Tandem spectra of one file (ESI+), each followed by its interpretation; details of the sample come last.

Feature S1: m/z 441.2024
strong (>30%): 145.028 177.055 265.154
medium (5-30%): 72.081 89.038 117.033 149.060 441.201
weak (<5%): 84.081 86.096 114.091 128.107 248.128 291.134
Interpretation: [M+H]+ of C24H28N2O6. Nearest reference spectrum Diferuloyl putrescine, COc1cc(C=CC(=O)NCCCCNC(=O)C=Cc2ccc(O)c(OC)c2)ccc1O; the fit is partial, so an isomer is as likely. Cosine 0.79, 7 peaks. Observed at 287 s.
Assigned peaks: m/z 117.033 C8H5O+ | m/z 145.028 C9H5O2+ | m/z 149.060 C9H9O2+ | m/z 177.055 C10H9O3+ | m/z 248.128 C14H18NO3+ | m/z 265.154 C14H21N2O3+ | m/z 291.134 C15H19N2O4+ | m/z 441.201 C24H29N2O6+ precursor

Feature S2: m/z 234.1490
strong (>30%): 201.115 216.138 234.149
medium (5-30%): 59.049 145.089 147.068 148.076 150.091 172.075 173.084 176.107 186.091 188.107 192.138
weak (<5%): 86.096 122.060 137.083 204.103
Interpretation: Ion formula C14H20NO2+; adduct and structure open. (p = 0.93). Observed at 287 s.
Assigned peaks: m/z 59.049 C3H7O+ | m/z 86.096 C5H12N+ | m/z 122.060 C7H8NO+ | m/z 148.076 C9H10NO+ (C5H10O lost) | m/z 150.091 C9H12NO+ (C5H8O lost) | m/z 172.075 C11H10NO+ (C3H10O lost) | m/z 176.107 C11H14NO+ (C3H6O lost) | m/z 186.091 C12H12NO+ (C2H8O lost) | m/z 188.107 C12H14NO+ (C2H6O lost) | m/z 192.138 C12H18NO+ (C2H2O lost) | m/z 204.103 C12H14NO2+ (C2H6 lost) | m/z 216.138 C14H18NO+ (H2O lost) | m/z 234.149 C14H20NO2+ precursor

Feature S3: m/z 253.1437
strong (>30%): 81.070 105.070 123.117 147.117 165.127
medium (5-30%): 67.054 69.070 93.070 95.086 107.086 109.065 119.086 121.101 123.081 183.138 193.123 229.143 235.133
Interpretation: Ion formula C14H21O4+; adduct and structure open. (p = 0.99). Observed at 288 s.
Assigned peaks: m/z 67.054 C5H7+ | m/z 69.070 C5H9+ | m/z 81.070 C6H9+ | m/z 93.070 C7H9+ | m/z 95.086 C7H11+ | m/z 105.070 C8H9+ | m/z 107.086 C8H11+ | m/z 109.065 C7H9O+ | m/z 119.086 C9H11+ | m/z 121.101 C9H13+ | m/z 123.081 C8H11O+ | m/z 123.117 C9H15+ | m/z 147.117 C11H15+ | m/z 165.127 C11H17O+ (C3H4O3 lost) | m/z 183.138 C11H19O2+ (C3H2O2 lost) | m/z 193.123 C12H17O2+ (C2H4O2 lost) | m/z 235.133 C14H19O3+ (H2O lost)

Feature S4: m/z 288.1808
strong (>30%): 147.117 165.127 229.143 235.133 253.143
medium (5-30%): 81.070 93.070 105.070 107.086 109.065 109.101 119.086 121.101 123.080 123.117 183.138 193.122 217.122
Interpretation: C14H26NO5+; most likely C14H22O5 as [M+NH4]+. No structure assigned. (p = 0.98). Observed at 288 s.
Assigned peaks: m/z 81.070 C6H9+ | m/z 93.070 C7H9+ | m/z 105.070 C8H9+ | m/z 107.086 C8H11+ | m/z 109.065 C7H9O+ | m/z 109.101 C8H13+ | m/z 119.086 C9H11+ | m/z 121.101 C9H13+ | m/z 123.080 C8H11O+ | m/z 123.117 C9H15+ | m/z 147.117 C11H15+ | m/z 165.127 C11H17O+ | m/z 183.138 C11H19O2+ | m/z 193.122 C12H17O2+ (C2H9NO3 lost) | m/z 217.122 C14H17O2+ (H9NO3 lost) | m/z 229.143 C12H21O4+ (C2H5NO lost) | m/z 235.133 C14H19O3+ (2 H2O + NH3 lost) | m/z 253.143 C14H21O4+ (H2O + NH3 lost)

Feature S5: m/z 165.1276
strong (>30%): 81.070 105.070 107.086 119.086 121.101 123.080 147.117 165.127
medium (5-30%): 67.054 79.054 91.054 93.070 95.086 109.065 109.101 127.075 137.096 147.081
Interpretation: Ion formula C11H17O+; adduct and structure open. (p = 1.00). Observed at 289 s.
Assigned peaks: m/z 67.054 C5H7+ (C6H10O lost) | m/z 79.054 C6H7+ (C5H10O lost) | m/z 81.070 C6H9+ (C5H8O lost) | m/z 91.054 C7H7+ (C4H10O lost) | m/z 93.070 C7H9+ (C4H8O lost) | m/z 95.086 C7H11+ (C4H6O lost) | m/z 105.070 C8H9+ (C3H8O lost) | m/z 107.086 C8H11+ (C3H6O lost) | m/z 109.065 C7H9O+ (C4H8 lost) | m/z 109.101 C8H13+ (C3H4O lost) | m/z 119.086 C9H11+ (C2H6O lost) | m/z 121.101 C9H13+ (C2H4O lost) | m/z 123.080 C8H11O+ (C3H6 lost) | m/z 137.096 C9H13O+ (C2H4 lost) | m/z 147.117 C11H15+ (H2O lost) | m/z 165.127 C11H17O+ precursor

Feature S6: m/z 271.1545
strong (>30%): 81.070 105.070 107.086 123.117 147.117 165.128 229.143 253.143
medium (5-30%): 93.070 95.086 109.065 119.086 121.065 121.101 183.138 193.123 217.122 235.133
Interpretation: C14H23O5+; most likely C14H22O5 as [M+H]+. No structure assigned. (p = 0.91). Observed at 289 s.
Assigned peaks: m/z 81.070 C6H9+ | m/z 93.070 C7H9+ | m/z 95.086 C7H11+ | m/z 105.070 C8H9+ | m/z 107.086 C8H11+ | m/z 109.065 C7H9O+ | m/z 119.086 C9H11+ | m/z 121.065 C8H9O+ | m/z 121.101 C9H13+ | m/z 123.117 C9H15+ | m/z 147.117 C11H15+ | m/z 165.128 C11H17O+ | m/z 183.138 C11H19O2+ (C3H4O3 lost) | m/z 193.123 C12H17O2+ (C2H6O3 lost) | m/z 217.122 C14H17O2+ (3 H2O lost) | m/z 229.143 C12H21O4+ (C2H2O lost) | m/z 235.133 C14H19O3+ (2 H2O lost) | m/z 253.143 C14H21O4+ (H2O lost)

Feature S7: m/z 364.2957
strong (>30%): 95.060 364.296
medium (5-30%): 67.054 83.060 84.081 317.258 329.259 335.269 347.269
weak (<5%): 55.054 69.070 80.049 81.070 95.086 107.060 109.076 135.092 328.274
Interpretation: Ion formula C21H38N3O2+; adduct and structure open. (p = 0.97). Observed at 290 s.
Assigned peaks: m/z 55.054 C4H7+ | m/z 67.054 C5H7+ | m/z 69.070 C5H9+ | m/z 80.049 C5H6N+ | m/z 81.070 C6H9+ | m/z 83.060 C4H7N2+ | m/z 84.081 C5H10N+ | m/z 95.060 C5H7N2+ | m/z 95.086 C7H11+ | m/z 107.060 C6H7N2+ | m/z 109.076 C6H9N2+ | m/z 135.092 C8H11N2+ | m/z 317.258 C20H33N2O+ (CH5NO lost) | m/z 328.274 C21H34N3+ (2 H2O lost) | m/z 329.259 C21H33N2O+ (H2O + NH3 lost) | m/z 335.269 C20H35N2O2+ (CH3N lost) | m/z 347.269 C21H35N2O2+ (NH3 lost) | m/z 364.296 C21H38N3O2+ precursor

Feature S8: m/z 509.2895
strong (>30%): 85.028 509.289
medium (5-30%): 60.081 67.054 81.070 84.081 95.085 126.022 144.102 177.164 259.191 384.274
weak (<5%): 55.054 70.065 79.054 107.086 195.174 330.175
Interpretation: C23H45N2O8S+; most likely C23H44N2O8S as [M+H]+. No structure assigned. (p = 0.97). Observed at 293 s.
Assigned peaks: m/z 55.054 C4H7+ | m/z 60.081 C3H10N+ | m/z 67.054 C5H7+ | m/z 70.065 C4H8N+ | m/z 79.054 C6H7+ | m/z 81.070 C6H9+ | m/z 84.081 C5H10N+ | m/z 85.028 C4H5O2+ | m/z 95.085 C7H11+ | m/z 107.086 C8H11+ | m/z 126.022 C2H8NO3S+ | m/z 144.102 C7H14NO2+ | m/z 177.164 C13H21+ | m/z 195.174 C13H23O+ | m/z 259.191 C14H27O4+ | m/z 330.175 C16H28NO4S+ | m/z 384.274 C21H38NO5+ | m/z 509.289 C23H45N2O8S+ precursor
Candidates for C23H44N2O8S [M+H]+, with the chance of each: C[N+](C)(C)CC(CC(=O)[O-])OC(=O)CCCCCCCCCCCCC(=O)NCCS(=O)(=O)O (in silico), p=22% | other, p=78%

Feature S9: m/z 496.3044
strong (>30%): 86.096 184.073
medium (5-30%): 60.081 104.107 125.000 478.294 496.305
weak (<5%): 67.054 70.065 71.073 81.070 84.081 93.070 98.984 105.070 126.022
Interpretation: Lipid PC 15:0 (C23H46NO8P, [M+H]+); chains and positions are not fixed. (p = 0.94). Observed at 297 s.
Assigned peaks: m/z 60.081 C3H10N+ | m/z 86.096 C5H12N+ | m/z 104.107 C5H14NO+ | m/z 125.000 C2H6O4P+ | m/z 478.294 C23H45NO7P+ (H2O lost) | m/z 496.305 C23H47NO8P+ precursor

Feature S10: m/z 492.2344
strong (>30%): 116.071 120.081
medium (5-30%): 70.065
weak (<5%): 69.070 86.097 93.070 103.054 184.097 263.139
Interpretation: Ion formula C24H34N3O8+; adduct and structure open. (p = 0.99). Observed at 299 s.
Assigned peaks: m/z 70.065 C4H8N+ | m/z 86.097 C5H12N+ | m/z 116.071 C5H10NO2+ | m/z 120.081 C8H10N+

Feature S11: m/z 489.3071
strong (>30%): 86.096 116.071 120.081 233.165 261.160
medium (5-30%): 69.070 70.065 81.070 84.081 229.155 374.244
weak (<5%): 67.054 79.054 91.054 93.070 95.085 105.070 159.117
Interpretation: C26H41N4O5+; most likely C26H40N4O5 as [M+H]+. No structure assigned. (p = 0.98). Observed at 299 s.
Assigned peaks: m/z 69.070 C5H9+ | m/z 70.065 C4H8N+ | m/z 81.070 C6H9+ | m/z 84.081 C5H10N+ | m/z 86.096 C5H12N+ | m/z 91.054 C7H7+ | m/z 116.071 C5H10NO2+ | m/z 120.081 C8H10N+ | m/z 229.155 C11H21N2O3+ | m/z 233.165 C14H21N2O+ | m/z 261.160 C15H21N2O2+ | m/z 374.244 C21H32N3O3+
Candidates for C26H40N4O5 [M+H]+, with the chance of each: CCC(C)C(N)C(=O)NC(Cc1ccccc1)C(=O)NC(C(=O)N1CCCC1C(=O)O)C(C)CC (in silico), p=9% | CCC(C)C(N)C(=O)NC(Cc1ccccc1)C(=O)NC(CC(C)C)C(=O)N1CCCC1C(=O)O (in silico), p=3% | CCC(C)C(NC(=O)C(Cc1ccccc1)NC(=O)C(N)CC(C)C)C(=O)N1CCCC1C(=O)O (in silico), p=3% | other, p=85%

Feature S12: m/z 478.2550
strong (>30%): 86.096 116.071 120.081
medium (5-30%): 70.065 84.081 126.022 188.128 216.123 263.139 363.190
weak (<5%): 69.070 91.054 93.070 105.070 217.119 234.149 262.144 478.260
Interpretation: C24H36N3O7+; most likely C24H35N3O7 as [M+H]+. No structure assigned. Class: Carboxylic acids and derivatives. (p = 0.97). Observed at 300 s.
Assigned peaks: m/z 69.070 C5H9+ | m/z 70.065 C4H8N+ | m/z 84.081 C5H10N+ | m/z 86.096 C5H12N+ | m/z 93.070 C7H9+ | m/z 105.070 C8H9+ | m/z 116.071 C5H10NO2+ | m/z 120.081 C8H10N+ | m/z 188.128 C9H18NO3+ | m/z 216.123 C10H18NO4+ | m/z 217.119 C9H17N2O4+ | m/z 234.149 C14H20NO2+ | m/z 262.144 C15H20NO3+ | m/z 263.139 C14H19N2O3+ | m/z 363.190 C19H27N2O5+ | m/z 478.260 C24H36N3O7+ precursor

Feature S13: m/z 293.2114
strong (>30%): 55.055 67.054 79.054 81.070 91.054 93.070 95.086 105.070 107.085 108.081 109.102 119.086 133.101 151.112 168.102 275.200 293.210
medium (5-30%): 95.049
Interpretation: Precursor ion composition C18H29O3+; no structure assigned. Observed at 302 s.
Assigned peaks: m/z 55.055 C4H7+ | m/z 67.054 C5H7+ | m/z 79.054 C6H7+ | m/z 81.070 C6H9+ | m/z 91.054 C7H7+ | m/z 93.070 C7H9+ | m/z 95.049 C6H7O+ | m/z 95.086 C7H11+ | m/z 105.070 C8H9+ | m/z 107.085 C8H11+ | m/z 109.102 C8H13+ | m/z 119.086 C9H11+ | m/z 133.101 C10H13+ | m/z 151.112 C10H15O+ | m/z 275.200 C18H27O2+ (H2O lost) | m/z 293.210 C18H29O3+ precursor

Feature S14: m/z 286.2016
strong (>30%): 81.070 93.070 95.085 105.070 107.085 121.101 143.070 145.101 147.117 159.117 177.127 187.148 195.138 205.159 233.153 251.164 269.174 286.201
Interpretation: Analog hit: Isolactarorufin | CC1(C)CC2C(C1)C(C)(O)C13CC1(COC3=O)C2O | [M+NH4]+ | delta +2.0157 | +H2. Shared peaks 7, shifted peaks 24. Likely C15H24O4, observed as [M+NH4]+. The scaffold is a hypothesis. Observed at 303 s.
Assigned peaks: m/z 81.070 C6H9+ | m/z 93.070 C7H9+ | m/z 95.085 C7H11+ | m/z 105.070 C8H9+ | m/z 107.085 C8H11+ | m/z 121.101 C9H13+ | m/z 145.101 C11H13+ | m/z 147.117 C11H15+ | m/z 159.117 C12H15+ | m/z 177.127 C12H17O+ | m/z 187.148 C14H19+ (CH9NO4 lost) | m/z 205.159 C14H21O+ (CH7NO3 lost) | m/z 233.153 C15H21O2+ (2 H2O + NH3 lost) | m/z 251.164 C15H23O3+ (H2O + NH3 lost) | m/z 269.174 C15H25O4+ (NH3 lost) | m/z 286.201 C15H28NO4+ precursor

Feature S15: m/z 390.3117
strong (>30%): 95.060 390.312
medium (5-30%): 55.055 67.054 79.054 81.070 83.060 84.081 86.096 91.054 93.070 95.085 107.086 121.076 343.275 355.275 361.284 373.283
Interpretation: Ion formula C23H40N3O2+; adduct and structure open. (p = 0.95). Observed at 306 s.
Assigned peaks: m/z 55.055 C4H7+ | m/z 67.054 C5H7+ | m/z 79.054 C6H7+ | m/z 81.070 C6H9+ | m/z 83.060 C4H7N2+ | m/z 84.081 C5H10N+ | m/z 86.096 C5H12N+ | m/z 91.054 C7H7+ | m/z 93.070 C7H9+ | m/z 95.060 C5H7N2+ | m/z 95.085 C7H11+ | m/z 107.086 C8H11+ | m/z 121.076 C7H9N2+ | m/z 343.275 C22H35N2O+ (CH5NO lost) | m/z 355.275 C23H35N2O+ (H2O + NH3 lost) | m/z 361.284 C22H37N2O2+ (CH3N lost) | m/z 373.283 C23H37N2O2+ (NH3 lost) | m/z 390.312 C23H40N3O2+ precursor

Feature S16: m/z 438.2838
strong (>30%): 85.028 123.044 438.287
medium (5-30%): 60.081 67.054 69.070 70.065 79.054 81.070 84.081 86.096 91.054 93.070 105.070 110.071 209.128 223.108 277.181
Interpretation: CAR 17:4;O2, C24H39NO6, [M+H]+; acylcarnitine by its class-specific fragments. Observed at 306 s.
Assigned peaks: m/z 60.081 C3H10N+ | m/z 67.054 C5H7+ | m/z 69.070 C5H9+ | m/z 70.065 C4H8N+ | m/z 79.054 C6H7+ | m/z 81.070 C6H9+ | m/z 84.081 C5H10N+ | m/z 85.028 C4H5O2+ | m/z 86.096 C5H12N+ | m/z 91.054 C7H7+ | m/z 93.070 C7H9+ | m/z 105.070 C8H9+ | m/z 123.044 C7H7O2+ | m/z 277.181 C17H25O3+ | m/z 438.287 C24H40NO6+ precursor

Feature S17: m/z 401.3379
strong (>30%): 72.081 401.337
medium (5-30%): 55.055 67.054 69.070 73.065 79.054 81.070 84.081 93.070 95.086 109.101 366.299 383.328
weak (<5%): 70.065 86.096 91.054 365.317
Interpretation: C22H45N2O4+; most likely C22H44N2O4 as [M+H]+. No structure assigned. (p = 0.89). Observed at 312 s.
Assigned peaks: m/z 55.055 C4H7+ | m/z 67.054 C5H7+ | m/z 69.070 C5H9+ | m/z 70.065 C4H8N+ | m/z 72.081 C4H10N+ | m/z 73.065 C4H9O+ | m/z 79.054 C6H7+ | m/z 81.070 C6H9+ | m/z 84.081 C5H10N+ | m/z 86.096 C5H12N+ | m/z 91.054 C7H7+ | m/z 93.070 C7H9+ | m/z 95.086 C7H11+ | m/z 109.101 C8H13+ | m/z 365.317 C22H41N2O2+ (2 H2O lost) | m/z 366.299 C22H40NO3+ (H2O + NH3 lost) | m/z 383.328 C22H43N2O3+ (H2O lost) | m/z 401.337 C22H45N2O4+ precursor

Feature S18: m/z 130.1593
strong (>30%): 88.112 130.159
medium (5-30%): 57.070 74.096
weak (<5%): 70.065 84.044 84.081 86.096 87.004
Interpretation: Ion formula C8H20N+; adduct and structure open. (p = 1.00). Observed at 313 s.
Assigned peaks: m/z 57.070 C4H9+ (C4H11N lost) | m/z 74.096 C4H12N+ (C4H8 lost) | m/z 86.096 C5H12N+ (C3H8 lost) | m/z 88.112 C5H14N+ (C3H6 lost) | m/z 130.159 C8H20N+ precursor

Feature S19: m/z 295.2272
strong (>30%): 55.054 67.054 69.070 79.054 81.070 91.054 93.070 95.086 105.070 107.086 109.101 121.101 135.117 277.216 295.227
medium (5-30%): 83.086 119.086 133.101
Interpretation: Ion formula C18H31O3+; adduct and structure open. (p = 1.00). Observed at 314 s.
Assigned peaks: m/z 55.054 C4H7+ | m/z 67.054 C5H7+ | m/z 69.070 C5H9+ | m/z 79.054 C6H7+ | m/z 81.070 C6H9+ | m/z 83.086 C6H11+ | m/z 91.054 C7H7+ | m/z 93.070 C7H9+ | m/z 95.086 C7H11+ | m/z 105.070 C8H9+ | m/z 107.086 C8H11+ | m/z 109.101 C8H13+ | m/z 119.086 C9H11+ | m/z 121.101 C9H13+ | m/z 133.101 C10H13+ | m/z 135.117 C10H15+ | m/z 277.216 C18H29O2+ (H2O lost) | m/z 295.227 C18H31O3+ precursor

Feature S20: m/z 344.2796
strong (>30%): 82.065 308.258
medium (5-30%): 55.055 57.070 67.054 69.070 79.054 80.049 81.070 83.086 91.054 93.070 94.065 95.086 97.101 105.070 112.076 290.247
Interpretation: Ion formula C19H38NO4+; adduct and structure open. (p = 0.99). Observed at 317 s.
Assigned peaks: m/z 55.055 C4H7+ | m/z 57.070 C4H9+ | m/z 67.054 C5H7+ | m/z 69.070 C5H9+ | m/z 79.054 C6H7+ | m/z 80.049 C5H6N+ | m/z 81.070 C6H9+ | m/z 82.065 C5H8N+ | m/z 83.086 C6H11+ | m/z 91.054 C7H7+ | m/z 93.070 C7H9+ | m/z 94.065 C6H8N+ | m/z 95.086 C7H11+ | m/z 97.101 C7H13+ | m/z 105.070 C8H9+ | m/z 112.076 C6H10NO+ | m/z 290.247 C19H32NO+ (3 H2O lost) | m/z 308.258 C19H34NO2+ (2 H2O lost)

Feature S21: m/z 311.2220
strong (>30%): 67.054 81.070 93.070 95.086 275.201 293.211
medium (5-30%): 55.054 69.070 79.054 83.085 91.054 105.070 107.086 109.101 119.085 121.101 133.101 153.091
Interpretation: Ion formula C18H31O4+; adduct and structure open. Class: Fatty Acyls. (p = 1.00). Observed at 317 s.
Assigned peaks: m/z 55.054 C4H7+ | m/z 67.054 C5H7+ | m/z 69.070 C5H9+ | m/z 79.054 C6H7+ | m/z 81.070 C6H9+ | m/z 83.085 C6H11+ | m/z 91.054 C7H7+ | m/z 93.070 C7H9+ | m/z 95.086 C7H11+ | m/z 105.070 C8H9+ | m/z 107.086 C8H11+ | m/z 109.101 C8H13+ | m/z 119.085 C9H11+ | m/z 121.101 C9H13+ | m/z 133.101 C10H13+ | m/z 153.091 C9H13O2+ | m/z 275.201 C18H27O2+ (2 H2O lost) | m/z 293.211 C18H29O3+ (H2O lost)

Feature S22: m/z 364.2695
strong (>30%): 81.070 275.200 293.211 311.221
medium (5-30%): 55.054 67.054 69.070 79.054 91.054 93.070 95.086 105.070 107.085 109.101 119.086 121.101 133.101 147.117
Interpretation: C18H38NO6+; most likely C18H34O6 as [M+NH4]+. No structure assigned. (p = 0.99). Observed at 318 s.
Assigned peaks: m/z 55.054 C4H7+ | m/z 67.054 C5H7+ | m/z 69.070 C5H9+ | m/z 79.054 C6H7+ | m/z 81.070 C6H9+ | m/z 91.054 C7H7+ | m/z 93.070 C7H9+ | m/z 95.086 C7H11+ | m/z 105.070 C8H9+ | m/z 107.085 C8H11+ | m/z 109.101 C8H13+ | m/z 119.086 C9H11+ | m/z 121.101 C9H13+ | m/z 133.101 C10H13+ | m/z 147.117 C11H15+ | m/z 275.200 C18H27O2+ (H11NO4 lost) | m/z 293.211 C18H29O3+ (H9NO3 lost) | m/z 311.221 C18H31O4+ (2 H2O + NH3 lost)
Candidates for C18H34O6 [M+NH4]+, with the chance of each: Phloionic acid, O=C(O)CCCCCCCC(O)C(O)CCCCCCCC(=O)O, p=46% | other, p=54%

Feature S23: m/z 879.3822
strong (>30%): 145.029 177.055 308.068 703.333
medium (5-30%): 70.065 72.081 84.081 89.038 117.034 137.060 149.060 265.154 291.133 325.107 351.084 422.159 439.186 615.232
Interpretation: C48H55N4O12+; most likely C48H54N4O12 as [M+H]+. No structure assigned. (p = 0.96). Observed at 318 s.
Assigned peaks: m/z 70.065 C4H8N+ | m/z 72.081 C4H10N+ | m/z 84.081 C5H10N+ | m/z 89.038 C7H5+ | m/z 117.034 C8H5O+ | m/z 137.060 C8H9O2+ | m/z 145.029 C9H5O2+ | m/z 149.060 C9H9O2+ | m/z 177.055 C10H9O3+ | m/z 265.154 C14H21N2O3+
Candidates for C48H54N4O12 [M+H]+, with the chance of each: COc1cc(C=CC(=O)NCCCCNC(=O)C=Cc2cc(OC)c3c(c2)C(C(=O)NCCCCNC(=O)C=Cc2ccc(O)c(OC)c2)C(c2ccc(O)c(OC)c2)O3)ccc1O (in silico), p=14% | other, p=86%

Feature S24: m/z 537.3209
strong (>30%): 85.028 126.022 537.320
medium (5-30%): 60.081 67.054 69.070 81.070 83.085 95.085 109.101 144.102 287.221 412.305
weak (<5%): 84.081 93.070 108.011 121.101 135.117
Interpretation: C25H49N2O8S+; most likely C25H48N2O8S as [M+H]+. No structure assigned. (p = 0.99). Observed at 319 s.
Assigned peaks: m/z 60.081 C3H10N+ | m/z 67.054 C5H7+ | m/z 69.070 C5H9+ | m/z 81.070 C6H9+ | m/z 83.085 C6H11+ | m/z 84.081 C5H10N+ | m/z 85.028 C4H5O2+ | m/z 93.070 C7H9+ | m/z 95.085 C7H11+ | m/z 108.011 C2H6NO2S+ | m/z 109.101 C8H13+ | m/z 121.101 C9H13+ | m/z 126.022 C2H8NO3S+ | m/z 135.117 C10H15+ | m/z 144.102 C7H14NO2+ | m/z 287.221 C16H31O4+ | m/z 412.305 C23H42NO5+ | m/z 537.320 C25H49N2O8S+ precursor
Candidates for C25H48N2O8S [M+H]+, with the chance of each: C[N+](C)(C)CC(CC(=O)[O-])OC(=O)CCCCCCCCCCCCCCC(=O)NCCS(=O)(=O)O (in silico), p=21% | other, p=79%

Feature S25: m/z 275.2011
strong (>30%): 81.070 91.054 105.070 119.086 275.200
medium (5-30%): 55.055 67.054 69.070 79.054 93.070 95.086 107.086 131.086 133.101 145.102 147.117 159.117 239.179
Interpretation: Level 4: C18H27O2+. Possibly an in-source product of S21. Observed at 320 s.
Assigned peaks: m/z 55.055 C4H7+ | m/z 67.054 C5H7+ | m/z 69.070 C5H9+ | m/z 79.054 C6H7+ | m/z 81.070 C6H9+ | m/z 91.054 C7H7+ | m/z 93.070 C7H9+ | m/z 95.086 C7H11+ | m/z 105.070 C8H9+ | m/z 107.086 C8H11+ | m/z 119.086 C9H11+ | m/z 131.086 C10H11+ | m/z 133.101 C10H13+ | m/z 145.102 C11H13+ | m/z 147.117 C11H15+ | m/z 159.117 C12H15+ | m/z 239.179 C18H23+ (2 H2O lost) | m/z 275.200 C18H27O2+ precursor

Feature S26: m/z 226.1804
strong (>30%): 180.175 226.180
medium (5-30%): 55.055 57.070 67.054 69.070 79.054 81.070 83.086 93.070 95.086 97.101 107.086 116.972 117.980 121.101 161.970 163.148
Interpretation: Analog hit: FA 13:1;O2 | [M+H-H2O]+ | delta -0.9840 | +HN -O. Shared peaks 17, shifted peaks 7. That gives C13H24NO2+. Reads as O replaced by NH (such as acid to amide). The scaffold is a hypothesis. Observed at 321 s.
Assigned peaks: m/z 55.055 C4H7+ | m/z 57.070 C4H9+ | m/z 67.054 C5H7+ | m/z 69.070 C5H9+ | m/z 79.054 C6H7+ | m/z 81.070 C6H9+ | m/z 83.086 C6H11+ | m/z 93.070 C7H9+ | m/z 95.086 C7H11+ | m/z 97.101 C7H13+ | m/z 107.086 C8H11+ | m/z 121.101 C9H13+ | m/z 163.148 C12H19+ (CH5NO2 lost) | m/z 180.175 C12H22N+ (CH2O2 lost) | m/z 226.180 C13H24NO2+ precursor

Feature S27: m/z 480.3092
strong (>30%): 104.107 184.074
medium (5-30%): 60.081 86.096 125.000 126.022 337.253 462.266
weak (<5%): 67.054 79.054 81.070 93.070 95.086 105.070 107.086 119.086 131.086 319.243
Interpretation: LPC 15:1, C23H46NO7P, [M+H]+; lysophosphatidylcholine by its class-specific fragments. The chain is known only by its carbons and double bonds. Observed at 323 s.
Assigned peaks: m/z 60.081 C3H10N+ | m/z 86.096 C5H12N+ | m/z 104.107 C5H14NO+ | m/z 125.000 C2H6O4P+

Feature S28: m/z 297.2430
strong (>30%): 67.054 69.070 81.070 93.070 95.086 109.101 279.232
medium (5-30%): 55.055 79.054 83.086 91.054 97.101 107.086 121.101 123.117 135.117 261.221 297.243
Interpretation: Tentative composition C18H33O3+. May be an in-source fragment. (p = 0.89). Observed at 323 s.
Assigned peaks: m/z 55.055 C4H7+ | m/z 67.054 C5H7+ | m/z 69.070 C5H9+ | m/z 79.054 C6H7+ | m/z 81.070 C6H9+ | m/z 83.086 C6H11+ | m/z 91.054 C7H7+ | m/z 93.070 C7H9+ | m/z 95.086 C7H11+ | m/z 97.101 C7H13+ | m/z 107.086 C8H11+ | m/z 109.101 C8H13+ | m/z 121.101 C9H13+ | m/z 123.117 C9H15+ | m/z 135.117 C10H15+ | m/z 261.221 C18H29O+ (2 H2O lost) | m/z 279.232 C18H31O2+ (H2O lost) | m/z 297.243 C18H33O3+ precursor

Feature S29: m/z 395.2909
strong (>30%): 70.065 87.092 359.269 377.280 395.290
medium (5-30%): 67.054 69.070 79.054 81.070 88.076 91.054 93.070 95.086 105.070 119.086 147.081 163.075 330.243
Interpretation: Ion formula C22H39N2O4+; adduct and structure open. (p = 0.97). Observed at 323 s.
Assigned peaks: m/z 67.054 C5H7+ | m/z 69.070 C5H9+ | m/z 70.065 C4H8N+ | m/z 79.054 C6H7+ | m/z 81.070 C6H9+ | m/z 87.092 C4H11N2+ | m/z 88.076 C4H10NO+ | m/z 91.054 C7H7+ | m/z 93.070 C7H9+ | m/z 95.086 C7H11+ | m/z 105.070 C8H9+ | m/z 119.086 C9H11+ | m/z 147.081 C10H11O+ | m/z 163.075 C10H11O2+ | m/z 330.243 C21H32NO2+ (CH7NO2 lost) | m/z 359.269 C22H35N2O2+ (2 H2O lost) | m/z 377.280 C22H37N2O3+ (H2O lost) | m/z 395.290 C22H39N2O4+ precursor

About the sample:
Source: Mus musculus
Mass spectrometer: Q Exactive
Run details: method: Q Exactive; material: feces; strain: C57BL/6J
Dataset: Hyperglycemic Gut Antibiotic Resilience
MassIVE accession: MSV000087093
